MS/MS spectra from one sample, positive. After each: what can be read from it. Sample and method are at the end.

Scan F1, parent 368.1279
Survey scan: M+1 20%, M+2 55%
85.0285(35)  127.0390(13)  130.0653(36)  145.0498(21)
155.0606(1000) [C10H7N2+]  162.0377(19)  189.0484(123) [C10H9N2S+]  255.0594(10)
What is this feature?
C16H22N3O5S+; most likely C16H18N2O5S as [M+NH4]+. No structure assigned. Confidence 0.97. Elutes at 2.7 min. Energy setting: 30.
Chance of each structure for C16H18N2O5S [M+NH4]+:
  N#CC(SC1OC(CO)C(O)C(O)C1O)c1c[nH]c2ccccc12 (in silico): 0.20
  other: 0.80

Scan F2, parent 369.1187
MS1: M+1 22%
69.0336(23)  81.0333(13)  85.0285(37)  97.0285(222) [C5H5O2+]
99.0442(13)  109.0287(16)  119.0492(50) [C8H7O+]  127.0392(45) [C6H7O3+]
145.0502(12)  147.0443(65) [C9H7O2+]  155.0604(40)  156.0639(50)
175.0392(358) [C10H7O3+]  190.0512(11)  207.0654(1000) [C11H11O4+]  369.1184(19) [C17H21O9+ precursor]
Which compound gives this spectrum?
The ion is C17H21O9+. Class: Cinnamic acids and derivatives. Confidence 1.00. Elutes at 2.7 min. Energy setting: 30.

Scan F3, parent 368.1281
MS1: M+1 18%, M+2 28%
85.0285(104) [C4H5O2+]  97.0286(24)  103.0391(15)  127.0390(46) [C6H7O3+]
130.0653(52) [C9H8N+]  145.0497(42) [C6H9O4+]  155.0605(1000) [C10H7N2+]  162.0374(48) [C9H8NS+]
189.0483(152) [C10H9N2S+]  225.0491(11)  228.0487(13)  231.0596(16)
255.0591(31)  315.0808(18)
What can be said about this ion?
C16H22N3O5S+; most likely C16H18N2O5S as [M+NH4]+. No structure assigned. Confidence 0.97. Elutes at 2.7 min. Energy setting: 30.
Chance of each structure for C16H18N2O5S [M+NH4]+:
  N#CC(SC1OC(CO)C(O)C(O)C1O)c1c[nH]c2ccccc12 (in silico): 0.20
  other: 0.80

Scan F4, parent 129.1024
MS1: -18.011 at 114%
57.0451(328) [C2H5N2+]  78.9124(14)  80.0090(17)  102.0449(15)
111.0920(255) [C6H11N2+]  129.1023(1000) [C6H13N2O+ precursor]
Which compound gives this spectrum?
C6H13N2O+; most likely C6H12N2O as [M+H]+. No structure assigned. Confidence 0.84. Elutes at 2.7 min. Energy setting: 30.

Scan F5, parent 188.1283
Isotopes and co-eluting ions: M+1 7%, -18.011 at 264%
55.0547(36)  67.0546(44) [C5H7+]  79.0544(45) [C6H7+]  83.0856(104) [C6H11+]
84.0445(52) [C4H6NO+]  93.0699(37)  97.1014(196) [C7H13+]  107.0857(229) [C8H11+]
109.1013(36)  111.0440(35)  118.0651(47) [C8H8N+]  124.1123(98) [C8H14N+]
125.0963(278) [C8H13O+]  135.0807(198) [C9H11O+]  142.1228(175) [C8H16NO+]  144.0814(58)
146.0601(315)  152.1070(54) [C9H14NO+]  153.0911(176) [C9H13O2+]  170.0608(84)
170.0815(203)  170.1177(1000) [C9H16NO2+]
What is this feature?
C9H18NO3+; most likely C9H17NO3 as [M+H]+. No structure assigned. Confidence 0.92. Elutes at 2.6 min. Energy setting: 30.

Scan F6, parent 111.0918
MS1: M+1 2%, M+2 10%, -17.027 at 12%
70.0653(87) [C4H8N+]  83.0497(6)  83.0603(5) [C4H7N2+]  84.0809(17) [C5H10N+]
96.0683(33)  111.0918(1000) [C6H11N2+ precursor]
Best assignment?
The ion is C6H11N2+. Confidence 1.00. Elutes at 2.7 min. Energy setting: 30.

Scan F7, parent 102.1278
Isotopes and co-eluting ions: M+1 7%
58.0655(63) [C3H8N+]  60.0811(6)  72.0810(26) [C4H10N+]  74.0965(168) [C4H12N+]
102.1279(1000) [C6H16N+ precursor]
What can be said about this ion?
C6H16N+; most likely C6H15N as [M+H]+. No structure assigned. Class: Organonitrogen compounds. Confidence 0.92. Elutes at 2.6 min. Energy setting: 30.
Chance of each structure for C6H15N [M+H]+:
  Triethylamine, CCN(CC)CC: 0.45
  other: 0.55

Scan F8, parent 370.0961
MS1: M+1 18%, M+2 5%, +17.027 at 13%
69.0335(11)  81.0336(29)  85.0286(21)  97.0285(92) [C5H5O2+]
98.0319(27)  109.0286(80) [C6H5O2+]  125.0056(24)  127.0392(57) [C6H7O3+]
143.0160(24)  146.0602(1000) [C9H8NO+]  155.0607(42)  161.0264(23)
174.0552(550) [C10H8NO2+]  175.0394(31)  176.0424(44)  192.0658(359) [C10H10NO3+]
207.0655(137) [C11H11O4+]  208.0688(237)  246.0764(24)  300.0877(29)
318.0976(54) [C16H16NO6+]  352.0842(19)
What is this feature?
C16H20NO7S+; most likely C16H19NO7S as [M+H]+. No structure assigned. Confidence 0.96. Elutes at 2.7 min. Energy setting: 30.

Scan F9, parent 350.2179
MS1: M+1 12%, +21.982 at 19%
71.0492(21)  81.0700(143) [C6H9+]  83.0855(42) [C6H11+]  85.0286(85) [C4H5O2+]
93.0700(257) [C7H9+]  95.0856(149) [C7H11+]  97.0650(137) [C6H9O+]  101.0962(51) [C6H13O+]
107.0857(337) [C8H11+]  109.1014(268) [C8H13+]  123.1169(133) [C9H15+]  127.0393(16)
130.0653(96)  135.1170(1000) [C10H15+]  141.1275(36)  145.0490(36)
153.0909(18)  153.1275(610) [C10H17O+]  160.0758(54) [C10H10NO+]  171.0660(81) [C8H11O4+]
171.1015(13)  171.1382(545) [C10H19O2+]
What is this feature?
C16H32NO7+; most likely C16H28O7 as [M+NH4]+. No structure assigned. Confidence 0.99. Elutes at 2.6 min. Energy setting: 30.

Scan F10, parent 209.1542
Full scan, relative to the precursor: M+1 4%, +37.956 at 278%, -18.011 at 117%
81.0702(112) [C6H9+]  95.0854(129) [C7H11+]  100.0441(95)  107.0855(287) [C8H11+]
109.0647(213) [C7H9O+]  121.0651(154) [C8H9O+]  121.1011(298) [C9H13+]  123.0808(109) [C8H11O+]
125.0599(216) [C7H9O2+]  133.1012(1000) [C10H13+]  135.0805(312) [C9H11O+]  137.0964(851) [C9H13O+]
147.0638(98)  149.0602(205)  149.0963(213) [C10H13O+]  149.1326(306) [C11H17+]
163.1122(102) [C11H15O+]  165.1276(690) [C11H17O+]  173.1333(122) [C13H17+]  177.0553(99)
191.1433(340) [C13H19O+]  209.1533(530) [C13H21O2+ precursor]
What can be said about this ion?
The ion is C13H21O2+. Confidence 1.00. Elutes at 2.6 min. Energy setting: 30.

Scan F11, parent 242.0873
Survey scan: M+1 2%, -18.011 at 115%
57.0338(114) [C3H5O+]  71.0130(20)  71.0490(39)  73.0285(18)
87.0438(31)  89.0235(40)  101.0233(91) [C4H5O3+]  115.0391(270) [C5H7O3+]
129.0183(366) [C5H5O4+]  132.9534(21)  133.0505(59) [C5H9O4+]  143.0338(253) [C6H7O4+]
157.0129(275) [C6H5O5+]  161.0446(427) [C6H9O5+]  164.0339(71)  171.0294(29)
179.0729(68)  189.0395(1000) [C7H9O6+]  207.0506(29)
Which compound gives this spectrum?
C7H16NO8+; most likely C7H12O8 as [M+NH4]+. No structure assigned. Confidence 1.00. Elutes at 2.7 min. Energy setting: 30.
Chance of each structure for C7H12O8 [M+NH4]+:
  2,3,5-trihydroxy-4-methoxyhexanedioic acid, COC(C(O)C(=O)O)C(O)C(O)C(=O)O: 0.07
  3,4,5,6-tetrahydroxy-4-methoxyoxane-2-carboxylic acid, COC1(O)C(O)C(O)OC(C(=O)O)C1O: 0.04
  3,4,5,6-tetrahydroxy-3-methoxyoxane-2-carboxylic acid, COC1(O)C(C(=O)O)OC(O)C(O)C1O: 0.04
  2,3,4-trihydroxy-5-methoxyhexanedioic acid, COC(C(=O)O)C(O)C(O)C(O)C(=O)O (in silico): 0.03
  other: 0.82

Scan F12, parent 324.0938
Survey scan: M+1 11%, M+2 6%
82.0652(83) [C5H8N+]  85.0286(100) [C4H5O2+]  87.0266(60) [C4H7S+]  99.0265(61) [C5H7S+]
116.0529(163) [C5H10NS+]  127.0755(82) [C7H11O2+]  130.0687(293) [C6H12NS+]  131.0527(106) [C6H11OS+]
156.0479(605) [C7H10NOS+]  168.0479(167) [C8H10NOS+]  182.0637(92) [C9H12NOS+]  204.0512(209) [C8H14NOS2+]
210.0584(75) [C10H12NO2S+]  212.0738(91) [C10H14NO2S+]  228.0508(67) [C10H14NOS2+]  230.0670(81) [C10H16NOS2+]
240.0696(125) [C11H14NO3S+]  260.0773(59) [C11H18NO2S2+]  270.0621(72) [C12H16NO2S2+]  288.0724(439) [C12H18NO3S2+]
306.0825(163) [C12H20NO4S2+]  324.0938(1000) [C12H22NO5S2+ precursor]
What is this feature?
C12H22NO5S2+; most likely C12H21NO5S2 as [M+H]+. No structure assigned. Confidence 0.97. Elutes at 2.7 min. Energy setting: 30.

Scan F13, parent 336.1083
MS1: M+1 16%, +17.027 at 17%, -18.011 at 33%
69.0337(22)  81.0337(16)  85.0284(23)  97.0286(32)
109.0284(27)  127.0389(42) [C6H7O3+]  139.1120(20)  146.0602(1000) [C9H8NO+]
160.0758(156) [C10H10NO+]  162.0553(28)  174.0552(338) [C10H8NO2+]  192.0656(166) [C10H10NO3+]
246.0760(26)  318.0945(12)  336.1098(28) [C16H18NO7+ precursor]
Best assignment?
The ion is C16H18NO7+. Confidence 1.00. Elutes at 2.7 min. Energy setting: 30.
Chance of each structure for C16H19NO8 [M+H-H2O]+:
  2-oxindole-3-acetyl-glucose, O=C(CC1C(=O)Nc2ccccc21)OC1OC(CO)C(O)C(O)C1O: 0.08
  O=C(CC1C(=O)Nc2ccccc21)OCC1OC(O)C(O)C(O)C1O (in silico): 0.05
  other: 0.87

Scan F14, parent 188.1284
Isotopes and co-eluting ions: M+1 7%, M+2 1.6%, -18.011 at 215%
55.0545(44) [C4H7+]  60.0447(42) [C2H6NO+]  67.0544(41) [C5H7+]  69.0336(39)
79.0543(46) [C6H7+]  83.0856(97) [C6H11+]  97.1014(211) [C7H13+]  107.0857(232) [C8H11+]
111.0442(45) [C6H7O2+]  118.0654(73) [C8H8N+]  124.1124(99) [C8H14N+]  125.0963(330) [C8H13O+]
135.0806(184) [C9H11O+]  142.1230(182) [C8H16NO+]  144.0812(98)  146.0602(405)
152.1073(74) [C9H14NO+]  153.0911(149) [C9H13O2+]  170.0610(129)  170.0818(63)
170.1177(1000) [C9H16NO2+]  171.1019(34)
Best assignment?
C9H18NO3+; most likely C9H17NO3 as [M+H]+. No structure assigned. Confidence 0.92. Elutes at 2.7 min. Energy setting: 30.

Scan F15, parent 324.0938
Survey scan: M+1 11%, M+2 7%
85.0285(115) [C4H5O2+]  99.0265(57) [C5H7S+]  116.0530(141) [C5H10NS+]  127.0755(109) [C7H11O2+]
130.0686(257) [C6H12NS+]  131.0527(87) [C6H11OS+]  144.0808(128) [C10H10N+]  145.0860(88) [C7H13O3+]
156.0478(458) [C7H10NOS+]  162.0915(119) [C10H12NO+]  168.0480(137) [C8H10NOS+]  182.0638(64) [C9H12NOS+]
186.0918(61)  204.0512(171) [C8H14NOS2+]  212.0739(79) [C10H14NO2S+]  228.0515(71) [C10H14NOS2+]
230.0670(71) [C10H16NOS2+]  240.0694(120) [C11H14NO3S+]  260.0771(68) [C11H18NO2S2+]  288.0725(415) [C12H18NO3S2+]
306.0834(159) [C12H20NO4S2+]  324.0937(1000) [C12H22NO5S2+ precursor]
Annotation?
C12H22NO5S2+; most likely C12H21NO5S2 as [M+H]+. No structure assigned. Confidence 0.96. Elutes at 2.7 min. Energy setting: 30.

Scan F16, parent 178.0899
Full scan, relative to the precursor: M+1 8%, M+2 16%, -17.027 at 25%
69.0701(295) [C5H9+]  72.0809(13)  97.0651(34)  114.0372(14)
114.0915(115) [C6H12NO+]  133.0683(117) [C6H13OS+]  161.0632(1000) [C7H13O2S+]  178.0897(69) [C7H16NO2S+ precursor]
Best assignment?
C7H16NO2S+; most likely C7H15NO2S as [M+H]+. No structure assigned. Confidence 0.76. Elutes at 2.7 min. Energy setting: 30.

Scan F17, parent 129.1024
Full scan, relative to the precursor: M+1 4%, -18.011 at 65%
57.0451(377) [C2H5N2+]  85.0650(25) [C5H9O+]  111.0918(259) [C6H11N2+]  129.1023(1000) [C6H13N2O+ precursor]
Annotation?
The ion is C6H13N2O+. Confidence 0.99. Elutes at 2.7 min. Energy setting: 30.

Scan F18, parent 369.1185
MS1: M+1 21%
69.0337(16)  81.0338(14)  85.0286(30)  97.0286(207) [C5H5O2+]
109.0285(15)  119.0494(36)  127.0391(37)  147.0443(56) [C9H7O2+]
155.0604(41)  156.0640(52)  175.0392(289) [C10H7O3+]  207.0655(1000) [C11H11O4+]
369.1186(29) [C17H21O9+ precursor]
What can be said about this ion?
The ion is C17H21O9+. Class: Cinnamic acids and derivatives. Confidence 1.00. Elutes at 2.7 min. Energy setting: 30.

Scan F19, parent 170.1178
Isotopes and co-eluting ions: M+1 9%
55.0546(343) [C4H7+]  57.0703(95) [C4H9+]  67.0544(250) [C5H7+]  69.0337(96) [C4H5O+]
79.0544(281) [C6H7+]  81.0700(142) [C6H9+]  83.0856(688) [C6H11+]  86.0602(124) [C4H8NO+]
93.0701(174) [C7H9+]  97.1013(1000) [C7H13+]  100.1122(126) [C6H14N+]  107.0856(822) [C8H11+]
109.1013(100) [C8H13+]  110.0602(290) [C6H8NO+]  124.0759(358) [C7H10NO+]  124.1122(426) [C8H14N+]
125.0963(935) [C8H13O+]  135.0806(391) [C9H11O+]  142.1229(388) [C8H16NO+]  152.0708(203)
153.0912(215) [C9H13O2+]  170.1179(777) [C9H16NO2+ precursor]
What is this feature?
The ion is C9H16NO2+. Confidence 1.00. Elutes at 2.7 min. Energy setting: 30.

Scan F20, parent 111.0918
55.0547(6) [C4H7+]  70.0653(83) [C4H8N+]  74.8798(5)  83.0608(9) [C4H7N2+]
84.0811(8) [C5H10N+]  96.0682(33)  111.0918(1000) [C6H11N2+ precursor]
What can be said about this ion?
The ion is C6H11N2+. Confidence 1.00. Elutes at 2.6 min. Energy setting: 30.

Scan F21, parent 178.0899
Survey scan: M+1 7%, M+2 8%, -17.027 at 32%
69.0701(338) [C5H9+]  72.0809(10)  97.0651(36)  114.0373(11)
114.0916(108) [C6H12NO+]  133.0683(123) [C6H13OS+]  161.0632(1000) [C7H13O2S+]  178.0897(63) [C7H16NO2S+ precursor]
Annotation?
C7H16NO2S+; most likely C7H15NO2S as [M+H]+. No structure assigned. Confidence 0.76. Elutes at 2.7 min. Energy setting: 30.

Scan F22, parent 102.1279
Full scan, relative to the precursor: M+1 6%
58.0655(70) [C3H8N+]  60.0812(39) [C3H10N+]  72.0810(24) [C4H10N+]  74.0966(165) [C4H12N+]
102.1279(1000) [C6H16N+ precursor]
Which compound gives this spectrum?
C6H16N+; most likely C6H15N as [M+H]+. No structure assigned. Class: Organonitrogen compounds. Confidence 0.91. Elutes at 2.7 min. Energy setting: 30.
Chance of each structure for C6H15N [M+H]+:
  Triethylamine, CCN(CC)CC: 0.45
  other: 0.55

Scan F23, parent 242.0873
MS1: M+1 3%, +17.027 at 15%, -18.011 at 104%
57.0338(27)  71.0492(22)  85.0287(20)  89.0236(58) [C3H5O3+]
101.0235(79) [C4H5O3+]  115.0393(180) [C5H7O3+]  119.0343(14)  129.0182(249) [C5H5O4+]
133.0495(94) [C5H9O4+]  137.8421(14)  141.0191(15)  143.0340(182) [C6H7O4+]
157.0128(192) [C6H5O5+]  161.0448(397) [C6H9O5+]  164.0338(32)  171.0295(55) [C7H7O5+]
189.0396(1000) [C7H9O6+]  207.0500(28)  224.0751(16)
Which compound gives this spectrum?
C7H16NO8+; most likely C7H12O8 as [M+NH4]+. No structure assigned. Confidence 1.00. Elutes at 2.7 min. Energy setting: 30.
Chance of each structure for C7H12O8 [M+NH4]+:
  2,3,5-trihydroxy-4-methoxyhexanedioic acid, COC(C(O)C(=O)O)C(O)C(O)C(=O)O: 0.07
  3,4,5,6-tetrahydroxy-4-methoxyoxane-2-carboxylic acid, COC1(O)C(O)C(O)OC(C(=O)O)C1O: 0.04
  3,4,5,6-tetrahydroxy-3-methoxyoxane-2-carboxylic acid, COC1(O)C(C(=O)O)OC(O)C(O)C1O: 0.04
  2,3,4-trihydroxy-5-methoxyhexanedioic acid, COC(C(=O)O)C(O)C(O)C(O)C(=O)O (in silico): 0.03
  other: 0.82

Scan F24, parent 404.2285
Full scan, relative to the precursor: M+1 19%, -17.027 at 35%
85.0285(213) [C4H5O2+]  97.0285(465) [C5H5O2+]  107.0854(108) [C8H11+]  121.1012(183) [C9H13+]
123.0807(491) [C8H11O+]  127.0387(135) [C6H7O3+]  145.0493(104) [C6H9O4+]  147.1167(99) [C11H15+]
149.0961(187) [C10H13O+]  151.0755(89) [C9H11O2+]  161.1325(121) [C12H17+]  165.1275(134) [C11H17O+]
167.1068(84) [C10H15O2+]  175.0393(191) [C10H7O3+]  179.1430(364) [C12H19O+]  189.1275(145) [C13H17O+]
207.0656(1000) [C11H11O4+]  207.1012(92) [C12H15O3+]  207.1382(432) [C13H19O2+]  217.0144(89)
225.1485(170) [C13H21O3+]  369.1199(247)
Best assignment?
C19H34NO8+; most likely C19H30O8 as [M+NH4]+. No structure assigned. Confidence 0.97. Elutes at 2.7 min. Energy setting: 30.
Chance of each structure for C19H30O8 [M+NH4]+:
  CC(=O)C=CC12OC1(C)CC(OC1OC(CO)C(O)C(O)C1O)CC2(C)C: 0.08
  Sonchuionoside C, CC(=O)C=CC1=C(C)C(O)C(OC2OC(CO)C(O)C(O)C2O)CC1(C)C: 0.03
  other: 0.89

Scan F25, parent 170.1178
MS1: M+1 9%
55.0546(352) [C4H7+]  57.0703(134) [C4H9+]  67.0544(239) [C5H7+]  69.0338(102) [C4H5O+]
79.0544(322) [C6H7+]  81.0700(142) [C6H9+]  83.0857(677) [C6H11+]  86.0602(132) [C4H8NO+]
93.0700(183) [C7H9+]  97.1013(1000) [C7H13+]  100.1122(132) [C6H14N+]  107.0857(816) [C8H11+]
109.1013(112) [C8H13+]  110.0602(279) [C6H8NO+]  124.0759(346) [C7H10NO+]  124.1123(413) [C8H14N+]
125.0963(985) [C8H13O+]  135.0806(430) [C9H11O+]  142.1229(428) [C8H16NO+]  152.0707(176)
153.0912(212) [C9H13O2+]  170.1179(756) [C9H16NO2+ precursor]
What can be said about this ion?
The ion is C9H16NO2+. Confidence 1.00. Elutes at 2.7 min. Energy setting: 30.

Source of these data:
Species: Arabidopsis thaliana
Acquired on: Thermo Q Exactive HF hybrid Orbitrap
Sample: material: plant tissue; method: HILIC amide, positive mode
Dataset: Arabidopsis Nit1 knockout metabolomics
Accession: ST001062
